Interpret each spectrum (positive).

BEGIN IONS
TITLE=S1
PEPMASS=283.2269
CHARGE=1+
89.060 999
205.984 402
237.221 468 C16H29O+ (loss of CH2O2)
240.117 385
265.215 661
END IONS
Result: The ion is C17H31O3+. Confidence 0.91. Retention time: 305 s. Collision energy 25.

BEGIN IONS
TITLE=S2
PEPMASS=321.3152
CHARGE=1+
81.071 198 C6H9+
83.086 309 C6H11+
95.086 250 C7H11+
97.102 260 C7H13+
109.102 185 C8H13+
111.117 165 C8H15+
123.117 137 C9H15+
135.117 147 C10H15+
303.305 262
321.315 999 C22H41O+ precursor
END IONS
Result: The ion is C22H41O+. Possibly formed in the source. Confidence 1.00. Retention time: 331 s. Collision energy 25.

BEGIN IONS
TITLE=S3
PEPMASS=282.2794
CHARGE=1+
97.102 304 C7H13+
236.154 203
247.242 220 C18H31+ (loss of H2O + NH3)
266.171 174
282.281 999 C18H36NO+ precursor
END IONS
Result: The ion is C18H36NO+. Confidence 1.00. Retention time: 284 s. Collision energy 25.

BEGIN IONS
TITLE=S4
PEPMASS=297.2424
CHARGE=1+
81.070 169 C6H9+
95.086 283 C7H11+
121.101 285 C9H13+
128.921 133
135.117 205 C10H15+
169.159 145 C11H21O+
243.211 126
261.222 273 C18H29O+ (loss of 2 H2O)
279.232 999 C18H31O2+ (loss of H2O)
297.242 135 C18H33O3+ precursor
END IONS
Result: The ion is C18H33O3+. Confidence 1.00. Retention time: 250 s. Collision energy 25.

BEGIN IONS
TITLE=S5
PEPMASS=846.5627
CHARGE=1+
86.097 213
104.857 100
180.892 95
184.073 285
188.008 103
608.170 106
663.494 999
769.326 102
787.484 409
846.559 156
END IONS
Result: No confident match or formula. Retention time: 340 s. Collision energy 25.

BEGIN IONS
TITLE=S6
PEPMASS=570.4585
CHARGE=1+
89.060 999 C4H9O2+
133.086 626 C6H13O3+
177.112 259 C8H17O4+
202.962 191
371.230 210 C16H35O9+
558.716 178
END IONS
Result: C29H64NO9+; most likely C29H60O9 as [M+NH4]+. No structure assigned. Class: Organooxygen compounds. Confidence 0.94. Retention time: 342 s. Collision energy 25.
Structure candidates for C29H60O9 [M+NH4]+, most likely first: CCCCCCCCCCCC(C)OCCOCCOCCOCCOCCOCCOCCOCCO, p=0.26; CCCCCCCCCCCCCOCCOCCOCCOCCOCCOCCOCCOCCO, p=0.14; CCCCCCCCCCC(CC)OCCOCCOCCOCCOCCOCCOCCOCCO (in silico), p=0.04; CCCCCCC(CCCCCC)OCCOCCOCCOCCOCCOCCOCCOCCO (in silico), p=0.03; something else, p=0.53

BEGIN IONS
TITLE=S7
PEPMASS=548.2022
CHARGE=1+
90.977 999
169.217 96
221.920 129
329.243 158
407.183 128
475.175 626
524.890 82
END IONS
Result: Not annotated. Retention time: 247 s. Collision energy 25.

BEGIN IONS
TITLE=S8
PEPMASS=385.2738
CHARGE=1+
79.055 690 C6H7+
81.071 477 C6H9+
91.055 589 C7H7+
93.071 921 C7H9+
95.086 569 C7H11+
105.071 391 C8H9+
107.086 384 C8H11+
119.086 347 C9H11+
131.086 350 C10H11+
385.275 999 C25H37O3+ precursor
END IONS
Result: The ion is C25H37O3+. Possibly formed in the source. Confidence 1.00. Retention time: 326 s. Collision energy 25.

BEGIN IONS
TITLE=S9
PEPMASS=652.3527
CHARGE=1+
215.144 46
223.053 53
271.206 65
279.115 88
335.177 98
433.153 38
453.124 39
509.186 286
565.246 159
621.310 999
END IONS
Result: Unassigned. Retention time: 293 s. Collision energy 25.

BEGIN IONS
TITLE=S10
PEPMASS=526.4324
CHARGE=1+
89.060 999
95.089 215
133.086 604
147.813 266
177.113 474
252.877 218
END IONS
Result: C27H60NO8+; most likely C27H56O8 as [M+NH4]+. No structure assigned. Class: Organooxygen compounds. Confidence 0.92. Retention time: 310 s. Collision energy 25.
Structure candidates for C27H56O8 [M+NH4]+, most likely first: CCCCCCCCCCCCCOCCOCCOCCOCCOCCOCCOCCO, p=0.19; CCCCCCCCCCCC(C)OCCOCCOCCOCCOCCOCCOCCO (in silico), p=0.10; something else, p=0.71

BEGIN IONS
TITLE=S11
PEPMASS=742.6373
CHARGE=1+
81.071 75 C6H9+
95.086 69 C7H11+
97.102 66 C7H13+
101.041 198
157.067 403
341.304 230
440.341 61
441.339 999 C29H45O3+
607.568 161 C39H75O4+
707.601 403 C47H79O4+ (loss of H2O + NH3)
END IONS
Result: diacylglycerol; DG 18:0_26:6; C47H80O5; [M+NH4]+. Chain lengths come from the fragments; sn-positions and double-bond positions are open. Retention time: 249 s. Collision energy 25.

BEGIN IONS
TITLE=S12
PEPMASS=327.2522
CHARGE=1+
81.070 429 C6H9+
89.060 540
95.086 623 C7H11+
97.102 311 C7H13+
127.112 350 C8H15O+
153.156 280
327.253 999 C19H35O4+ precursor
END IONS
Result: The ion is C19H35O4+. Confidence 1.00. Retention time: 290 s. Collision energy 25.

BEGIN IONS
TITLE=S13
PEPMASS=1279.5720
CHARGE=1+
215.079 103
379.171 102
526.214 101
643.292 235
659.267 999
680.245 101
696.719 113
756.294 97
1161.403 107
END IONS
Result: Unknown. Retention time: 288 s. Collision energy 25.

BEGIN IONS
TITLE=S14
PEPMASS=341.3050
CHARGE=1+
85.102 250 C6H13+
95.086 456 C7H11+
97.102 224 C7H13+
250.887 169
271.269 219
341.305 999 C21H41O3+ precursor
END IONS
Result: The ion is C21H41O3+. Confidence 0.91. Retention time: 251 s. Collision energy 25.
Structure candidates for C21H40O3 [M+H]+, most likely first: Glycidyl stearate, CCCCCCCCCCCCCCCCCC(=O)OCC1CO1, p=0.14; something else, p=0.86

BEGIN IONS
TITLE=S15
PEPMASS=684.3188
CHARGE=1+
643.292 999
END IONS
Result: Unknown. Retention time: 285 s. Collision energy 25.

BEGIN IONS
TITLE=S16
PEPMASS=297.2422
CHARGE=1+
81.071 180 C6H9+
93.070 140 C7H9+
95.086 237 C7H11+
109.101 175 C8H13+
121.101 166 C9H13+
135.117 167 C10H15+
243.211 166
261.222 261 C18H29O+ (loss of 2 H2O)
279.232 999 C18H31O2+ (loss of H2O)
297.245 164 C18H33O3+ precursor
END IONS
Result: The ion is C18H33O3+. Confidence 1.00. Retention time: 288 s. Collision energy 25.

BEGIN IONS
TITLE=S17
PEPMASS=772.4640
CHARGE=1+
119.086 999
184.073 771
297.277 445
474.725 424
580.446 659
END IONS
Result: No annotation. Retention time: 258 s. Collision energy 25.

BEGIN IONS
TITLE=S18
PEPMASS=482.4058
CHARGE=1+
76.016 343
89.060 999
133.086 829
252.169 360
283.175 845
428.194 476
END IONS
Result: C25H56NO7+; most likely C25H52O7 as [M+NH4]+. No structure assigned. Class: Organooxygen compounds. Confidence 0.95. Retention time: 273 s. Collision energy 25.
Structure candidates for C25H52O7 [M+NH4]+, most likely first: CCCCCCCCCCCCCOCCOCCOCCOCCOCCOCCO, p=0.30; CCCCCCCCCCCC(C)OCCOCCOCCOCCOCCOCCO (in silico), p=0.04; CC(C)CCCCCCCCCCOCCOCCOCCOCCOCCOCCO, p=0.03; something else, p=0.63

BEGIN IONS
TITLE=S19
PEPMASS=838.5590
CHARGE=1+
86.097 351 C5H12N+
130.009 93
145.036 108
146.982 200
184.074 999 C5H15NO4P+
293.956 107
425.105 109
522.685 117
655.488 678 C41H68O4P+
779.480 272
END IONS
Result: The ion is C46H81NO10P+. Confidence 0.97. Retention time: 338 s. Collision energy 25.

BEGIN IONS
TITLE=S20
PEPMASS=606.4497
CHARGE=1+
86.097 68 C5H12N+
102.864 55
104.107 756 C5H14NO+
120.115 52
144.114 58
184.073 999 C5H15NO4P+
588.433 85
606.452 308 C32H65NO7P+ precursor
END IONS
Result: LPC 24:1, C32H64NO7P, [M+H]+; lysophosphatidylcholine by its class-specific fragments. Retention time: 323 s. Collision energy 25.

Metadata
Mass spectrometer: Thermo Q Exactive Orbitrap
Method: positive ion mode
Run type: pooled QC
Run details: chromatography: Reversed phase; ACQUITY UPLC CSH C18 (150 x 2.1mm,1.7um); material: Renal cancer cells (RCC4); sample source: Renal cancer cells (RCC4) Factor Value[Ion
Data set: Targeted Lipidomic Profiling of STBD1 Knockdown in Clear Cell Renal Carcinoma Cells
